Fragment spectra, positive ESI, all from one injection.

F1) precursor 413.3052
81.0701 12
93.0702 10
95.0855 18 C7H11+
97.1012 7
105.0700 9 C8H9+
107.0857 12 C8H11+
109.1013 11 C8H13+
119.0855 11 C9H11+
121.1010 12
123.0805 6 C8H11O+
131.0854 8 C10H11+
133.1013 9
135.1168 7
143.0856 6 C11H11+
145.1012 19 C11H13+
147.1169 14 C11H15+
157.1013 7 C12H13+
159.1169 22 C12H15+
161.1328 20 C12H17+
171.1168 8 C13H15+
173.1323 8 C13H17+
185.1322 6 C14H17+
199.1480 9 C15H19+
201.1638 7 C15H21+
213.1634 19 C16H21+
227.1795 10 C17H23+
231.1751 12 C16H23O+
239.1795 7 C18H23+
241.1954 6 C18H25+
253.1954 5 C19H25+
255.2105 5 C19H27+
287.2004 6 C19H27O2+
301.2162 5 C20H29O2+
315.2316 8
395.2947 99 C27H39O2+
413.3062 100 C27H41O3+ precursor
Assignment: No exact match. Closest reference: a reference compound, CC(CCCC(CO)C(=O)O)C1CCC2C3C(O)CC4CC(O)CCC4(C)C3CC(O)C12C ([M+H-2H2O]+ 431.3156), shifted by -18.0106 (-H2O). (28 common, 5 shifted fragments) That gives C27H41O3+. Treat the relationship as a lead only. Retention time: 351 s.

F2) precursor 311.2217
55.0548 5 C4H7+
67.0546 8 C5H7+
69.0702 4 C5H9+
71.0858 12 C5H11+
81.0701 8 C6H9+
83.0857 7 C6H11+
93.0700 5 C7H9+
95.0491 5 C6H7O+
95.0855 7 C7H11+
97.1013 9 C7H13+
99.0804 10 C6H11O+
107.0856 4 C8H11+
109.1013 5 C8H13+
125.0962 7 C8H13O+
137.0962 4 C9H13O+
151.1116 4 C10H15O+
275.2006 8 C18H27O2+
293.2112 100 C18H29O3+
Assignment: The ion is C18H31O4+. Retention time: 352 s.

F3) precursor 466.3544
58.0656 5
81.0700 5 C6H9+
88.0394 7
95.0857 7 C7H11+
97.1012 4 C7H13+
104.1070 29
109.1010 6 C8H13+
121.1013 4
145.1014 6 C11H13+
155.0105 5
157.1017 4 C12H13+
159.1173 5 C12H15+
173.1324 4 C13H17+
184.0734 6
213.1637 5 C16H21+
253.1935 5
269.1901 5
377.2835 7 C27H37O+
395.2947 77 C27H39O2+
413.3052 100 C27H41O3+
466.3486 6 C27H48NO5+ precursor
Assignment: The ion is C27H48NO5+. Retention time: 352 s.

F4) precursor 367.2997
57.0340 20 C3H5O+
81.0701 13 C6H9+
93.0699 11 C7H9+
95.0855 15 C7H11+
98.9841 10
105.0699 10 C8H9+
107.0855 15 C8H11+
109.1012 11 C8H13+
113.0961 43 C7H13O+
119.0856 10 C9H11+
121.1011 13
131.0853 8 C10H11+
133.1010 13
135.1166 12
145.1012 19 C11H13+
147.1168 14 C11H15+
155.0103 13
157.1012 11 C12H13+
159.1169 19 C12H15+
161.1327 15 C12H17+
171.1168 11 C13H15+
173.1324 15 C13H17+
175.1484 9 C13H19+
183.1172 12 C14H15+
185.1327 14 C14H17+
187.1482 25 C14H19+
199.1482 10 C15H19+
201.1638 10 C15H21+
213.1638 18 C16H21+
227.1793 14 C17H23+
239.1792 21 C18H23+
241.1954 11 C18H25+
253.1951 9 C19H25+
295.2418 22 C22H31+
349.2889 64 C26H37+
367.2996 100 C26H39O+ precursor
Assignment: The ion is C26H39O+. Class: Steroids and steroid derivatives. Retention time: 353 s.

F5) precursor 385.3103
57.0341 14 C3H5O+
81.0699 11 C6H9+
85.0647 8 C5H9O+
93.0699 9 C7H9+
95.0857 17 C7H11+
105.0699 8 C8H9+
107.0856 15 C8H11+
109.1010 13 C8H13+
113.0960 51 C7H13O+
119.0854 11 C9H11+
121.1011 18
133.1011 11
135.1164 14
145.1012 20 C11H13+
147.1163 12 C11H15+
159.1168 17 C12H15+
161.1323 14 C12H17+
171.1168 9 C13H15+
173.1323 10 C13H17+
175.1482 9 C13H19+
183.1166 9 C14H15+
185.1324 16 C14H17+
187.1482 26 C14H19+
189.1640 9 C14H21+
199.1481 14 C15H19+
201.1640 16 C15H21+
213.1639 16 C16H21+
215.1793 9 C16H23+
227.1790 14 C17H23+
239.1796 21 C18H23+
241.1946 8 C18H25+
253.1953 10 C19H25+
295.2419 20 C22H31+
349.2889 53 C26H37+
367.2996 100 C26H39O+
385.3090 45 C26H41O2+ precursor
Assignment: The ion is C26H41O2+. Class: Steroids and steroid derivatives. Retention time: 353 s.

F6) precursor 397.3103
81.0700 8 C6H9+
93.0700 6 C7H9+
95.0856 10 C7H11+
97.1012 8 C7H13+
105.0699 9 C8H9+
107.0855 11 C8H11+
109.1013 8 C8H13+
119.0855 9 C9H11+
121.1012 8
123.1168 4 C9H15+
131.0855 5 C10H11+
133.1012 9
135.1168 6
145.1013 15 C11H13+
147.1169 9 C11H15+
157.1012 4 C12H13+
159.1169 15 C12H15+
161.1327 7 C12H17+
171.1167 5 C13H15+
173.1324 7 C13H17+
185.1329 4 C14H17+
187.1487 4 C14H19+
199.1481 7 C15H19+
201.1638 5 C15H21+
213.1639 15 C16H21+
215.1797 5 C16H23+
227.1797 9 C17H23+
241.1949 9 C18H25+
253.1948 3 C19H25+
255.2104 7 C19H27+
287.2005 4 C19H27O2+
289.2161 4 C19H29O2+
303.2319 3 C20H31O2+
315.2312 4 C21H31O2+
379.2992 4 C27H39O+
397.3102 100 C27H41O2+ precursor
Assignment: The ion is C27H41O2+. Class: Steroids and steroid derivatives. Retention time: 354 s.

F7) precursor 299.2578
55.0547 4 C4H7+
57.0340 13 C3H5O+
57.0704 39 C4H9+
67.0546 8 C5H7+
69.0702 13 C5H9+
71.0858 26 C5H11+
81.0700 14 C6H9+
83.0857 10 C6H11+
85.0651 2 C5H9O+
85.1013 17 C6H13+
89.0597 2
95.0855 20 C7H11+
97.1013 7 C7H13+
103.0752 2 C5H11O2+
109.1012 11 C8H13+
111.1168 2 C8H15+
123.1169 5 C9H15+
125.1322 2 C9H17+
137.1326 3 C10H17+
159.1167 3 C12H15+
211.1479 3
243.2324 3 C15H31O2+
253.1948 6
253.2714 2
299.2581 100 C18H35O3+ precursor
Assignment: The ion is C18H35O3+. Class: Glycerolipids. Possibly formed in the source. Retention time: 354 s.

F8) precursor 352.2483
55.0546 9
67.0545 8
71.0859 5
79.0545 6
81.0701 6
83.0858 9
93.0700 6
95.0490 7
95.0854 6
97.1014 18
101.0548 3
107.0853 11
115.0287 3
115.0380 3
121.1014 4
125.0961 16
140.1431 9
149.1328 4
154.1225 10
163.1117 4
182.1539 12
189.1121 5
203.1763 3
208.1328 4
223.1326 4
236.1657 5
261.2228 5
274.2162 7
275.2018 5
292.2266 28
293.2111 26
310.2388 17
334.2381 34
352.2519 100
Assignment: Not annotated. Retention time: 356 s.

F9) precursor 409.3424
84.0809 100 C5H10N+
130.0863 11 C6H12NO2+
147.1125 6 C6H15N2O2+
346.3107 7 C23H40NO+
409.3442 19 C24H45N2O3+ precursor
Assignment: Ion C24H45N2O3+, likely [M+H]+ of C24H44N2O3; structure open. Class: Carboxylic acids and derivatives. Retention time: 358 s.

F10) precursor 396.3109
60.0812 18 C3H10N+
69.0703 9 C5H9+
83.0857 6 C6H11+
85.0285 100 C4H5O2+
95.0858 4 C7H11+
144.1027 4 C7H14NO2+
355.2144 5
373.2280 6
396.3132 64 C23H42NO4+ precursor
Assignment: The ion is C23H42NO4+. Class: Fatty Acyls. Retention time: 359 s.

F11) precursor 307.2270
55.0547 17 C4H7+
57.0704 35 C4H9+
67.0546 31 C5H7+
69.0702 25 C5H9+
71.0859 20 C5H11+
79.0544 19 C6H7+
81.0337 14 C5H5O+
81.0701 36 C6H9+
85.0649 33
91.0542 19 C7H7+
93.0698 26 C7H9+
95.0492 34 C6H7O+
95.0855 40 C7H11+
97.1013 17 C7H13+
99.0805 16 C6H11O+
105.0699 21 C8H9+
107.0855 42 C8H11+
109.1013 18 C8H13+
119.0856 24 C9H11+
121.1012 15
123.0803 16 C8H11O+
125.0960 28 C8H13O+
133.1012 23
135.1167 18
137.0961 42 C9H13O+
145.1010 19 C11H13+
147.1166 15 C11H15+
149.0961 41 C10H13O+
151.1117 62 C10H15O+
159.1168 16 C12H15+
163.1116 26 C11H15O+
177.1274 19 C12H17O+
191.1429 27 C13H19O+
203.1272 16
275.2006 88
307.2268 100 C19H31O3+ precursor
Assignment: Level 3: related to FA 18:3;O, with +C (+12.0000 Da). (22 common, 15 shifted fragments) So [M+H]+ of C19H30O3. The formula is firmer than the structure. Retention time: 360 s.

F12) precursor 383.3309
57.0340 10 C3H5O+
67.0546 10 C5H7+
69.0702 16 C5H9+
81.0700 31 C6H9+
83.0857 10 C6H11+
93.0698 12 C7H9+
95.0854 33 C7H11+
105.0700 12 C8H9+
107.0855 19 C8H11+
109.1011 17 C8H13+
119.0854 13 C9H11+
121.1011 17
123.1167 10 C9H15+
131.0853 8 C10H11+
133.1014 17
135.1164 14
145.1008 19 C11H13+
147.1169 20 C11H15+
149.1325 10 C11H17+
157.1012 8 C12H13+
159.1167 17 C12H15+
161.1325 21 C12H17+
173.1326 8 C13H17+
177.1638 8 C13H21+
185.1325 8 C14H17+
187.1479 8 C14H19+
201.1636 9 C15H21+
213.1636 14 C16H21+
227.1788 9 C17H23+
241.1948 14 C18H25+
253.1950 10 C19H25+
255.2104 18 C19H27+
273.2213 11 C19H29O+
277.2169 12
365.3204 20 C27H41+
383.3310 100 C27H43O+ precursor
Assignment: The ion is C27H43O+. Class: Steroids and steroid derivatives. Retention time: 360 s.

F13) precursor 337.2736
55.0548 16 C4H7+
57.0340 21 C3H5O+
57.0703 10 C4H9+
67.0546 39 C5H7+
69.0702 26 C5H9+
71.0856 8 C5H11+
79.0545 10 C6H7+
81.0701 66 C6H9+
83.0858 25 C6H11+
91.0543 9 C7H7+
93.0697 14 C7H9+
95.0855 64 C7H11+
97.0648 4 C6H9O+
97.1011 16 C7H13+
103.0389 8 C4H7O3+
105.0697 6 C8H9+
107.0857 8 C8H11+
109.1010 30 C8H13+
113.0960 4 C7H13O+
119.0854 8 C9H11+
121.1011 15
123.1165 10 C9H15+
129.0546 7 C6H9O3+
133.1015 9
135.1167 9
137.1327 7 C10H17+
147.1171 9 C11H15+
149.1327 10 C11H17+
161.1322 7 C12H17+
163.1474 5 C12H19+
175.1476 7 C13H19+
187.1330 7 C10H19O3+
213.1472 6
245.2262 12 C18H29+
263.2369 8 C18H31O+
337.2742 100 C21H37O3+ precursor
Assignment: The ion is C21H37O3+. Retention time: 362 s.

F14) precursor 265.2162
55.0547 6 C4H7+
57.0703 5 C4H9+
67.0546 60 C5H7+
69.0701 10 C5H9+
71.0858 75 C5H11+
79.0545 9 C6H7+
81.0700 100 C6H9+
83.0857 11 C6H11+
91.0542 15 C7H7+
93.0699 21 C7H9+
95.0855 95 C7H11+
97.0649 6 C6H9O+
97.1012 6 C7H13+
99.0804 66 C6H11O+
105.0699 6 C8H9+
107.0854 14 C8H11+
109.1011 56 C8H13+
111.0804 4 C7H11O+
119.0855 6 C9H11+
121.1011 17
123.1167 27 C9H15+
131.0853 6 C10H11+
133.1010 36
135.1165 15
137.1321 9 C10H17+
145.1009 4 C11H13+
147.1169 7 C11H15+
149.1323 14 C11H17+
151.1118 9 C10H15O+
159.1173 6
163.1115 4 C11H15O+
173.1323 5
177.1269 6 C12H17O+
229.1953 6 C17H25+
247.2054 11 C17H27O+
265.2163 71 C17H29O2+ precursor
Assignment: The ion is C17H29O2+. Class: Fatty Acyls. Retention time: 362 s.

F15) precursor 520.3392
60.0812 5 C3H10N+
86.0965 23 C5H12N+
104.1070 92 C5H14NO+
124.9998 7 C2H6O4P+
184.0733 100 C5H15NO4P+
502.3298 5 C26H49NO6P+
520.3392 8 C26H51NO7P+ precursor
Assignment: [M+H]+ of LPC 18:2, C26H50NO7P (rule-based lipid annotation). Double-bond position and branching are not determined. Retention time: 364 s.

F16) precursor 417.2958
60.0448 11 C2H6NO+
81.0700 6 C6H9+
83.0857 5 C6H11+
97.1011 5 C7H13+
106.0499 38 C3H8NO3+
116.0340 14 C4H6NO3+
145.0607 100 C5H9N2O3+
163.0712 6 C5H11N2O4+
237.2214 18 C16H29O+
266.2468 7
284.2584 9 C17H34NO2+
312.2534 19 C18H34NO3+
381.2752 10 C21H37N2O4+
399.2846 18 C21H39N2O5+
Assignment: Ion C21H41N2O6+, likely [M+H]+ of C21H40N2O6; structure open. Retention time: 364 s.
Structure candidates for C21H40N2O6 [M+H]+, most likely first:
- 0.15 CCCCCCCCCCCCCC(O)CC(=O)NCC(=O)NC(CO)C(=O)O (in silico)
- 0.06 CC(C)CCCCCCCCCCC(O)CC(=O)NCC(=O)NC(CO)C(=O)O (in silico)
- 0.79 other

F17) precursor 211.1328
55.0547 16 C4H7+
57.0339 5 C3H5O+
67.0546 18 C5H7+
69.0338 6 C4H5O+
69.0702 7 C5H9+
79.0544 20 C6H7+
81.0336 100 C5H5O+
81.0700 26 C6H9+
83.0493 34 C5H7O+
83.0856 43 C6H11+
91.0542 27 C7H7+
93.0699 13 C7H9+
95.0491 40 C6H7O+
95.0855 10 C7H11+
97.1012 11 C7H13+
105.0699 21 C8H9+
107.0491 8
107.0855 10 C8H11+
109.0648 7 C7H9O+
111.0805 14 C7H11O+
119.0855 22 C9H11+
121.1011 9
129.0698 15 C10H9+
131.0855 13 C10H11+
133.0649 4
133.1011 16
147.0806 5 C10H11O+
147.1168 18 C11H15+
149.0962 9 C10H13O+
157.1012 22 C12H13+
175.1117 22
193.1222 44
211.1324 19 C12H19O3+ precursor
Assignment: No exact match. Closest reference: Dodecanedioic acid, O=C(O)CCCCCCCCCCC(=O)O ([M+H-H2O]+ 213.1485), shifted by -2.0157 (-H2). (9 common, 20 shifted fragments) That gives C12H19O3+. The link is tentative. Retention time: 366 s.

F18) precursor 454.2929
57.0340 10 C3H5O+
57.0704 19 C4H9+
67.0545 4 C5H7+
69.0702 9 C5H9+
71.0858 18 C5H11+
81.0700 7 C6H9+
83.0857 12 C6H11+
85.1014 12 C6H13+
95.0855 12 C7H11+
97.1009 10 C7H13+
98.9841 28 H4O4P+
109.1012 6 C8H13+
123.1167 5 C9H15+
155.0103 53 C3H8O5P+
173.0214 7 C3H10O6P+
229.0470 5 C6H14O7P+
282.2793 5 C18H36NO+
313.2736 100 C19H37O3+
Assignment: Lipid: LPE 16:0 (C21H44NO7P, [M+H]+). Branching and the place of the chain on the backbone are not determined. Retention time: 366 s.

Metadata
Source given for the study: environmental samples
MS platform: Q Exactive
Method: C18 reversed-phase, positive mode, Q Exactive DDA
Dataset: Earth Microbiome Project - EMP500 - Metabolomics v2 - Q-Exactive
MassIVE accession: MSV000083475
